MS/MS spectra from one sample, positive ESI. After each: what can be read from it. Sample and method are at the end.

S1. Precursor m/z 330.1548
* 330.1554 = 100 "C16H28NO2S2+ precursor"
* 186.0581 = 17 "C8H12NO2S+"
* 145.1043 = 10 "C8H17S+"
* 258.0975 = 2 "C12H20NOS2+"
* 207.1241 = 1 "C10H23S2+"
* 165.1132 = 1
* 124.0867 = 1
Formula C16H27NO2S2 ([M+H]+), rings plus double bonds: 4. No structure assigned. It comes off at 1.3 min.

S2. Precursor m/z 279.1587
* 149.0232 = 100 "C8H5O3+"
* 165.9778 = 4
* 260.8617 = 3
* 109.1012 = 3
* 247.3126 = 2
* 93.0432 = 1
* 137.0232 = 1
* 200.2460 = 1
* 179.8241 = 1
Ion C16H23O4+, likely [M+H]+ of C16H22O4; structure open. Likely class: Benzene and substituted derivatives. It comes off at 3.6 min.
Candidates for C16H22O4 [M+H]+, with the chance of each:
0.30 Dibutyl phthalate, CCCCOC(=O)c1ccccc1C(=O)OCCCC
0.06 Diisobutyl phthalate, CC(C)COC(=O)c1ccccc1C(=O)OCC(C)C
0.04 Octyl hydrogen phthalate, CCCCCCCCOC(=O)c1ccccc1C(=O)O
0.60 none of these

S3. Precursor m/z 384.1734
* 253.0794 = 100 "C15H13N2S+"
* 384.1739 = 84 "C21H26N3O2S+ precursor"
* 279.0950 = 14 "C17H15N2S+"
* 158.1176 = 8 "C8H16NO2+"
* 221.1075 = 1
[M+H]+ of C21H25N3O2S: Quetiapine, OCCOCCN1CCN(C2=Nc3ccccc3Sc3ccccc32)CC1. Likely class: Benzothiazepines. It comes off at 3.8 min.
Candidates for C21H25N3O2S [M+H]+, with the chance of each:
0.93 Quetiapine, OCCOCCN1CCN(C2=Nc3ccccc3Sc3ccccc32)CC1
0.07 none of these

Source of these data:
MS platform: LTQ Velos ETD
Study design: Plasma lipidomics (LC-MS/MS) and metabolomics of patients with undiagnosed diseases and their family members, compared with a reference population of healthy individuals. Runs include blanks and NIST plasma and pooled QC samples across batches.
Run type: pooled QC
Method: LC-MS/MS lipidomics, positive mode
Title: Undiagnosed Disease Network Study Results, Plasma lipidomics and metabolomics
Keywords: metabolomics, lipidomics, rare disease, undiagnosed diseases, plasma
